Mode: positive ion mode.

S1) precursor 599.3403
70.0655, 719 (C4H8N+); 84.0809, 21; 86.0966, 385 (C5H12N+); 141.1024, 413 (C7H13N2O+); 157.1338, 63 (C8H17N2O+); 169.0974, 1000 (C8H13N2O2+); 170.1004, 21; 185.1286, 48 (C9H17N2O2+); 201.1235, 202 (C9H17N2O3+); 203.1392, 121 (C9H19N2O3+); 229.1182, 91 (C10H17N2O4+); 254.1865, 51 (C13H24N3O2+); 282.1812, 187 (C14H24N3O3+); 326.1711, 108 (C15H24N3O5+); 371.2290, 329; 372.2330, 34; 397.2088, 181 (C18H29N4O6+); 510.2940, 32
Annotation?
Likely formula C27H46N6O9 ([M+H]+, ion C27H47N6O9+). Estimated probability 0.99. RT = 3.0 min

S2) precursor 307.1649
86.0968, 32; 124.0758, 40 (C7H10NO+); 126.0913, 52 (C7H12NO+); 136.0759, 118 (C8H10NO+); 138.0914, 355 (C8H12NO+); 152.0706, 171 (C8H10NO2+); 164.0708, 1000 (C9H10NO2+); 165.0743, 66; 170.0811, 56 (C8H12NO3+); 182.0812, 240 (C9H12NO3+); 289.1529, 25
Best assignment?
Ion formula C16H23N2O4+; adduct and structure open. Estimated probability 0.99. RT = 3.0 min

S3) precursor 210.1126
95.0854, 44 (C7H11+); 96.0809, 69 (C6H10N+); 122.0965, 22; 123.0806, 69 (C8H11O+); 124.0758, 1000 (C7H10NO+); 140.1071, 75 (C8H14NO+); 164.1071, 232 (C10H14NO+); 165.0908, 89 (C10H13O2+); 167.0940, 23; 168.1022, 26; 192.1022, 143 (C11H14NO2+); 210.1125, 388 (C11H16NO3+ precursor)
Annotation?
Likely formula C11H15NO3 ([M+H]+, ion C11H16NO3+). Estimated probability 0.78. RT = 3.0 min

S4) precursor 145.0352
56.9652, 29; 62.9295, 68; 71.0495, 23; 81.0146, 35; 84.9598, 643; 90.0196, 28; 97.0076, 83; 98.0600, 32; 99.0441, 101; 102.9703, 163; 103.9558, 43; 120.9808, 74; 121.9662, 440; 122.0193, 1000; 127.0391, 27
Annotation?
No annotation. RT = 3.0 min

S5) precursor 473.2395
60.0561, 93; 70.0656, 30; 72.0811, 566 (C4H10N+); 84.0809, 26; 86.0965, 102 (C5H12N+); 89.1074, 27; 97.0761, 126 (C5H9N2+); 107.0492, 59 (C7H7O+); 114.1026, 833 (C5H12N3+); 115.0868, 35 (C5H11N2O+); 131.1292, 356 (C5H15N4+); 136.0756, 31; 223.0755, 36 (C15H11O2+); 255.1015, 206 (C16H15O3+); 297.1117, 348 (C18H17O4+); 298.1139, 28; 315.1224, 116 (C18H19O5+); 325.1074, 51 (C19H17O5+); 333.1439, 37 (C17H21N2O5+); 414.1920, 68 (C23H28NO6+); 456.2137, 58 (C24H30N3O6+); 473.2398, 1000 (C24H33N4O6+ precursor)
Identity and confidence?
Likely formula C24H32N4O6 ([M+H]+, ion C24H33N4O6+). Estimated probability 0.94. RT = 3.0 min

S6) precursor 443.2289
60.0561, 138; 72.0811, 594 (C4H10N+); 86.0965, 51 (C5H12N+); 89.1075, 25; 97.0761, 143 (C5H9N2+); 107.0492, 80 (C7H7O+); 114.1026, 828 (C5H12N3+); 115.0868, 25; 115.1060, 21; 131.1292, 427 (C5H15N4+); 225.0912, 167 (C15H13O2+); 253.0849, 29; 260.1279, 57 (C15H18NO3+); 267.1014, 135 (C17H15O3+); 285.1116, 53 (C17H17O4+); 295.0958, 35 (C18H15O4+); 303.1336, 43 (C16H19N2O4+); 319.1768, 53 (C16H23N4O3+); 384.1807, 53 (C22H26NO5+); 425.2182, 74 (C23H29N4O4+); 426.2017, 51 (C23H28N3O5+); 443.2291, 1000 (C23H31N4O5+ precursor)
Identity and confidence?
Likely formula C23H30N4O5 ([M+H]+, ion C23H31N4O5+). Estimated probability 0.99. RT = 3.1 min

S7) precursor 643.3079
70.0655, 120 (C4H8N+); 72.0811, 173 (C4H10N+); 84.0810, 135 (C5H10N+); 86.0966, 884 (C5H12N+); 120.0809, 1000 (C8H10N+); 129.1022, 73 (C6H13N2O+); 136.0759, 447 (C8H10NO+); 177.1024, 302 (C10H13N2O+); 193.0974, 771 (C10H13N2O2+); 205.0976, 122 (C11H13N2O2+); 219.1340, 83 (C9H19N2O4+); 221.0924, 439 (C11H13N2O3+); 233.1655, 111 (C14H21N2O+); 261.1599, 95 (C15H21N2O2+); 273.1573, 55; 278.1136, 440 (C13H16N3O4+); 295.1434, 110 (C18H19N2O2+); 323.1376, 77; 380.1610, 63 (C21H22N3O4+); 397.1868, 231; 425.1817, 161; 510.2739, 77
What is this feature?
Likely formula C31H42N6O9 ([M+H]+, ion C31H43N6O9+). Estimated probability 0.98. RT = 3.1 min

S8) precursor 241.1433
69.0340, 339 (C4H5O+); 69.0703, 346 (C5H9+); 81.0703, 309 (C6H9+); 83.0494, 262 (C5H7O+); 83.0857, 252 (C6H11+); 85.0649, 178 (C5H9O+); 93.0701, 380 (C7H9+); 95.0856, 281 (C7H11+); 99.0807, 140 (C6H11O+); 101.0597, 249 (C5H9O2+); 111.0805, 571 (C7H11O+); 129.0546, 450 (C6H9O3+); 129.0911, 486 (C7H13O2+); 135.1168, 233 (C10H15+); 139.0754, 278 (C8H11O2+); 143.0705, 168 (C7H11O3+); 149.1329, 178 (C11H17+); 157.0863, 380 (C8H13O3+); 159.1173, 152 (C12H15+); 177.1277, 254 (C12H17O+); 195.1381, 504 (C12H19O2+); 241.1435, 1000 (C13H21O4+ precursor)
What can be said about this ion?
Likely formula C13H20O4 ([M+H]+, ion C13H21O4+). Estimated probability 0.90. RT = 3.1 min

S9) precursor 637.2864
136.0759, 70 (C8H10NO+); 140.0707, 346 (C7H10NO2+); 148.0758, 209 (C9H10NO+); 164.0708, 578 (C9H10NO2+); 166.0864, 773 (C9H12NO2+); 174.0551, 116 (C10H8NO2+); 287.1385, 174 (C16H19N2O3+); 297.1228, 112 (C17H17N2O3+); 307.1646, 181 (C16H23N2O4+); 311.1385, 1000 (C18H19N2O3+); 312.1450, 297 (C15H22NO6+); 313.1176, 88 (C17H17N2O4+); 313.1541, 316 (C18H21N2O3+); 314.1590, 65; 337.1183, 247 (C19H17N2O4+); 338.1247, 138 (C16H20NO7+); 339.1340, 207 (C19H19N2O4+); 385.1402, 193 (C20H21N2O6+); 452.2183, 971 (C25H30N3O5+); 453.2216, 149; 478.1977, 173 (C26H28N3O6+); 619.2775, 83 (C33H39N4O8+)
Which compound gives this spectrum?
Likely formula C33H40N4O9 ([M+H]+, ion C33H41N4O9+). Estimated probability 0.91. RT = 3.1 min.
Structure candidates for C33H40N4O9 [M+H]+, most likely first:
CC1=C(CCC(=O)O)C(=Cc2[nH]c(CC3NC(=O)C(C(O)CO)=C3C)c(C)c2CCC(=O)O)N=C1C=C1NC(=O)C(C)=C1CCO (in silico) 0.06
Cc1c(C=O)[nH]c(Cc2[nH]c3c(c2C)C(=O)C(C(=O)O)C3c2[nH]c(CC3NC(=O)C(CO)C3C)c(C)c2CCC(=O)O)c1CCO (in silico) 0.05
other 0.89

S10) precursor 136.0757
51.0180, 16; 53.9397, 19; 71.0294, 26; 79.0544, 28 (C6H7+); 81.0700, 23 (C6H9+); 91.0543, 195 (C7H7+); 93.0699, 140 (C7H9+); 95.0496, 73 (C6H7O+); 108.0809, 40 (C7H10N+); 126.0543, 23; 136.0758, 1000 (C8H10NO+ precursor)
What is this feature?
Ion formula C8H10NO+; adduct and structure open. May be an in-source fragment. Estimated probability 1.00. RT = 3.2 min

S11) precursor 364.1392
107.0492, 57 (C7H7O+); 126.0220, 21; 189.0543, 23; 219.0806, 37; 223.0749, 42 (C15H11O2+); 241.0860, 77 (C15H13O3+); 265.0858, 126 (C17H13O3+); 269.0811, 36; 283.0963, 679 (C17H15O4+); 284.0994, 51; 293.0804, 46 (C18H13O4+); 311.0910, 1000 (C18H15O5+); 312.0939, 74; 329.1019, 168 (C18H17O6+)
Annotation?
Likely formula C18H18O7 ([M+NH4]+, ion C18H22NO7+). Estimated probability 0.99. RT = 3.2 min

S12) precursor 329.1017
70.0654, 52; 84.0810, 25; 86.0966, 44; 107.0492, 267 (C7H7O+); 132.0420, 61; 145.1015, 47 (C11H13+); 147.1169, 39; 159.1172, 24; 189.0547, 76 (C11H9O3+); 219.0807, 56 (C16H11O+); 223.0756, 115 (C15H11O2+); 241.0862, 131 (C15H13O3+); 253.1957, 46; 254.2031, 66; 265.0856, 247 (C17H13O3+); 269.0807, 131 (C16H13O4+); 283.0963, 1000 (C17H15O4+); 284.0995, 102; 293.0801, 99 (C18H13O4+); 311.0911, 741 (C18H15O5+); 312.0942, 101; 329.1062, 29 (C18H17O6+ precursor)
What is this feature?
Ion formula C18H17O6+; adduct and structure open. Estimated probability 1.00. RT = 3.2 min

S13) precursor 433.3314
69.0702, 96 (C5H9+); 70.0655, 126; 81.0701, 335 (C6H9+); 86.0965, 129; 95.0857, 108 (C7H11+); 99.0805, 440 (C6H11O+); 107.0855, 63 (C8H11+); 109.1015, 127 (C8H13+); 121.1015, 83 (C9H13+); 127.1117, 177 (C8H15O+); 133.1010, 63 (C10H13+); 145.1014, 74 (C11H13+); 147.1169, 94 (C11H15+); 157.1010, 59 (C12H13+); 159.1172, 59 (C12H15+); 251.1795, 55; 253.1947, 92; 269.1894, 81; 271.2053, 81 (C19H27O+); 287.2003, 185 (C19H27O2+); 415.3217, 69 (C27H43O3+); 433.3314, 1000 (C27H45O4+ precursor)
What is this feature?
Formula only (level 4): ion C27H45O4+; adduct uncertain. RT = 3.2 min

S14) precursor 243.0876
55.0547, 16 (C4H7+); 56.9653, 21; 81.0701, 10; 83.0857, 22; 86.0963, 15; 95.0853, 11; 107.0492, 15 (C7H7O+); 119.0855, 24 (C9H11+); 124.0755, 10; 125.0593, 12; 126.0916, 20; 147.0804, 15 (C10H11O+); 160.0755, 56 (C10H10NO+); 161.0969, 21; 172.0869, 164 (C10H10N3+); 182.0817, 57; 189.0885, 20; 196.1312, 13; 200.0819, 23 (C11H10N3O+); 207.1011, 16; 216.0774, 136 (C11H10N3O2+); 243.0877, 1000 (C12H11N4O2+ precursor)
Identity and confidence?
[M+H]+ of C12H10N4O2: lumichrome, Cc1cc2nc3[nH]c(=O)[nH]c(=O)c3nc2cc1C, or an isomer much like it. Estimated probability 0.91. RT = 3.2 min.
Structure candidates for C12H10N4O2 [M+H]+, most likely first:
lumichrome, Cc1cc2nc3[nH]c(=O)[nH]c(=O)c3nc2cc1C 0.45
Cc1cc2nc3[nH]c(=O)c(=O)[nH]c3nc2cc1C 0.04
Cc1cc(C)c2nc3c(=O)[nH][nH]c(=O)c3nc2c1 0.03
other 0.48

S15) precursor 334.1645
93.0699, 36; 107.0493, 302 (C7H7O+); 107.0854, 38; 121.1013, 47 (C9H13+); 126.0221, 49; 133.0649, 537 (C9H9O+); 136.0759, 42; 145.0650, 135 (C10H9O+); 161.0602, 56 (C10H9O2+); 164.0709, 92 (C9H10NO2+); 179.0698, 51 (C10H11O3+); 182.0813, 36; 187.0756, 243 (C12H11O2+); 191.1067, 53 (C12H15O2+); 205.0860, 160 (C12H13O3+); 209.1050, 59; 239.1067, 54 (C16H15O2+); 263.1067, 178 (C18H15O2+); 269.1905, 53; 281.1171, 1000 (C18H17O3+); 282.1211, 77; 315.1958, 44
What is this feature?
Likely formula C18H20O5 ([M+NH4]+, ion C18H24NO5+). Estimated probability 0.95. RT = 3.2 min

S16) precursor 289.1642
81.0701, 227 (C6H9+); 93.0699, 278 (C7H9+); 95.0855, 362 (C7H11+); 97.0649, 174 (C6H9O+); 109.0649, 240 (C7H9O+); 111.0808, 170 (C7H11O+); 121.0649, 774 (C8H9O+); 133.1009, 177 (C10H13+); 139.0752, 252 (C8H11O2+); 147.1171, 370 (C11H15+); 159.0656, 157 (C7H11O4+); 165.1277, 161 (C11H17O+); 169.1224, 211 (C10H17O2+); 175.1119, 338 (C12H15O+); 189.1279, 285 (C13H17O+); 193.1224, 539 (C12H17O2+); 199.1121, 301 (C14H15O+); 207.1386, 241 (C13H19O2+); 211.1330, 483 (C12H19O3+); 217.1225, 1000 (C14H17O2+); 235.1331, 863 (C14H19O3+); 253.1433, 472 (C14H21O4+)
What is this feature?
Likely formula C14H24O6 ([M+H]+, ion C14H25O6+). Estimated probability 0.99. RT = 3.2 min.
Structure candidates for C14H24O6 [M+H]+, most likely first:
3,10-dihydroxy-4,9-dimethyldodec-6-enedioic acid, CC(CC=CCC(C)C(O)CC(=O)O)C(O)CC(=O)O 0.30
other 0.70

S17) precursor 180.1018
56.9653, 136; 91.0543, 7 (C7H7+); 93.0702, 9 (C7H9+); 97.9911, 53; 107.0730, 9; 110.0968, 8 (C7H12N+); 111.9686, 60; 116.0020, 58; 120.0810, 131 (C8H10N+); 121.0648, 8 (C8H9O+); 121.0891, 65 (C8H11N+•); 129.9789, 37; 134.0127, 8; 134.0961, 27 (C9H12N+); 135.0809, 9 (C9H11O+); 136.1118, 44 (C9H14N+); 138.0915, 162 (C8H12NO+); 140.0684, 16; 157.9737, 26; 162.0916, 52 (C10H12NO+); 174.9849, 9; 180.1021, 1000 (C10H14NO2+ precursor)
Identity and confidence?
Ion formula C10H14NO2+; adduct and structure open. Estimated probability 0.99. RT = 3.2 min

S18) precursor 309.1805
55.0548, 176 (C4H7+); 83.0857, 380 (C6H11+); 126.0915, 1000 (C7H12NO+); 127.0948, 32; 138.0915, 69 (C8H12NO+); 166.0865, 603 (C9H12NO2+); 167.0905, 23; 184.0970, 166 (C9H14NO3+); 291.1700, 409 (C16H23N2O3+); 292.1729, 37; 309.1770, 36
Identity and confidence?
Formula C16H24N2O4 ([M+H]+), rings plus double bonds: 6. No structure assigned. RT = 3.2 min

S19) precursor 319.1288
86.0965, 95 (C5H12N+); 108.0808, 111 (C7H10N+); 124.0760, 180 (C7H10NO+); 136.0759, 151 (C8H10NO+); 148.0758, 587 (C9H10NO+); 152.0710, 257 (C8H10NO2+); 166.0863, 605 (C9H12NO2+); 194.0812, 678 (C10H12NO3+); 195.0878, 105; 196.0970, 354 (C10H14NO3+); 227.1182, 105 (C14H15N2O+); 231.1495, 256 (C14H19N2O+); 241.0975, 225 (C14H13N2O2+); 255.1129, 1000 (C15H15N2O2+); 256.0957, 479; 259.1451, 163; 273.1597, 160; 283.1080, 396 (C16H15N2O3+); 291.1702, 126; 301.1180, 486 (C16H17N2O4+); 301.1538, 329; 302.1015, 454 (C16H16NO5+)
What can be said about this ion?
Likely formula C16H18N2O5 ([M+H]+, ion C16H19N2O5+). Estimated probability 0.89. RT = 3.2 min.
Structure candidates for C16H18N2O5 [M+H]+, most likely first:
C=CC1=C(C)C(=O)NC1(O)C=C1NC(=O)C(CCC(=O)O)=C1C 0.10
C=CC1=C(C)C(O)(C=C2NC(=O)C(CCC(=O)O)=C2C)NC1=O 0.04
other 0.86

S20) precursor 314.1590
55.0548, 127 (C4H7+); 83.0857, 310 (C6H11+); 86.0967, 30; 124.0758, 87 (C7H10NO+); 126.0915, 1000 (C7H12NO+); 127.0950, 53; 149.0601, 40 (C9H9O2+); 196.1326, 55 (C11H18NO2+); 236.1284, 175 (C13H18NO3+); 250.1452, 58; 278.1392, 89 (C15H20NO4+); 296.1492, 108 (C15H22NO5+); 314.1584, 99 (C15H24NO6+ precursor)
Identity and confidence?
Ion formula C15H24NO6+; adduct and structure open. Likely class: Carboxylic acids and derivatives. Estimated probability 0.97. RT = 3.3 min

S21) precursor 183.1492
57.0704, 113 (C4H9+); 72.0811, 1000 (C4H10N+); 72.9374, 25; 100.0758, 90 (C5H10NO+); 113.9638, 206; 131.9743, 97; 136.0758, 44; 138.0912, 23; 141.9587, 35; 156.1385, 79 (C9H18NO+); 159.9693, 46; 164.0707, 40; 165.0746, 21; 166.0866, 26
Which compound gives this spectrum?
Likely formula C10H18N2O ([M+H]+, ion C10H19N2O+). Estimated probability 0.96. RT = 3.3 min

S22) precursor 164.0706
80.9453, 21; 100.0244, 80; 116.9665, 81; 136.0758, 1000 (C8H10NO+); 137.0791, 39; 139.9827, 112; 140.0298, 37; 140.9826, 38; 141.9783, 52; 164.0706, 236 (C9H10NO2+ precursor)
Which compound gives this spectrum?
Ion formula C9H10NO2+; adduct and structure open. Another ion of the same compound would help confirm this. Estimated probability 0.97. RT = 3.3 min

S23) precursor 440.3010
70.0654, 277; 72.0812, 366; 86.0966, 460; 93.0699, 141 (C7H9+); 95.0855, 147 (C7H11+); 100.0757, 759; 120.0811, 252; 123.0804, 120 (C8H11O+); 126.0222, 286; 131.0854, 104 (C10H11+); 159.1169, 125 (C12H15+); 173.0965, 109 (C12H13O+); 175.1116, 102 (C12H15O+); 180.1023, 148 (C10H14NO2+); 323.2372, 110 (C23H31O+); 333.2226, 496; 350.2471, 106 (C24H32NO+); 351.2323, 1000 (C24H31O2+); 368.2598, 282 (C24H34NO2+); 369.2419, 502 (C24H33O3+); 386.2685, 272 (C24H36NO3+); 422.2900, 298 (C24H40NO5+)
Which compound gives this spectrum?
Best ion formula, uncertain: C24H42NO6+. Estimated probability 0.59. RT = 3.3 min

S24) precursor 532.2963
70.0654, 175 (C4H8N+); 72.0811, 160 (C4H10N+); 86.0966, 397 (C5H12N+); 95.0856, 146 (C7H11+); 110.0714, 206; 126.0220, 1000 (C2H8NO3S+); 133.1015, 71 (C10H13+); 145.1015, 73 (C11H13+); 156.0773, 76; 180.1020, 129 (C10H14NO2+); 196.0278, 174 (C5H10NO5S+); 208.0640, 373 (C7H14NO4S+); 211.1485, 186 (C16H19+); 293.2263, 142; 317.2261, 130 (C24H29+); 335.2371, 572 (C24H31O+); 336.2412, 73; 353.2486, 287 (C24H33O2+); 450.2972, 164 (C26H42O6+•); 460.2531, 219 (C26H38NO4S+); 478.2605, 293; 496.2732, 129 (C26H42NO6S+)
What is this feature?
Likely formula C26H45NO8S ([M+H]+, ion C26H46NO8S+). Estimated probability 0.91. RT = 3.3 min.
Structure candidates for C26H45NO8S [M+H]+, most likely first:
CC(CCC(=O)NCCS(=O)(=O)O)C1CCC2(O)C3C(O)CC4CC(O)CC(O)C4(C)C3CCC12C 0.04
CC(CCC(=O)NCCS(=O)(=O)O)C1CCC2C3C(O)C(O)C4CC(O)CCC4(C)C3CC(O)C12C (in silico) 0.03
CC(CCC(=O)NCCS(=O)(=O)O)C1C(O)CC2C3C(O)C(O)C4CC(O)CCC4(C)C3CCC21C (in silico) 0.03
other 0.90

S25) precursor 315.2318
81.0702, 50 (C6H9+); 83.0858, 49 (C6H11+); 86.0966, 38; 95.0855, 50 (C7H11+); 107.0857, 186 (C8H11+); 119.0859, 48 (C9H11+); 121.1016, 40; 126.0913, 170; 131.0857, 53 (C10H11+); 133.1010, 102 (C10H13+); 145.1019, 43 (C11H13+); 149.0602, 194 (C9H9O2+); 159.1169, 43 (C12H15+); 171.1170, 238 (C13H15+); 173.1324, 45 (C13H17+); 185.1324, 86 (C14H17+); 255.1119, 43; 279.2104, 113 (C21H27+); 297.1862, 47; 297.2209, 1000 (C21H29O+); 298.2248, 163; 315.2331, 83 (C21H31O2+ precursor)
Which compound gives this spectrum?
Ion formula C21H31O2+; adduct and structure open. Estimated probability 1.00. RT = 3.4 min.
Structure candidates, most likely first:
16-Dehydropregnenolone, CC(=O)C1=CCC2C3CC=C4CC(O)CCC4(C)C3CCC12C as [M+H]+ 0.09
3alpha-Hydroxytibolone, C#CC1(O)CCC2C3C(C)CC4=C(CCC(O)C4)C3CCC21C as [M+H]+ 0.09
17alpha-hydroxypregnenolone, CC(=O)C1(O)CCC2C3CC=C4CC(O)CCC4(C)C3CCC21C as [M+H-H2O]+ 0.07
C=C1CCC(O)CC1=CC=C1CCCC2(C)C(C(C)=O)CCC12 as [M+H]+ 0.03
other 0.72
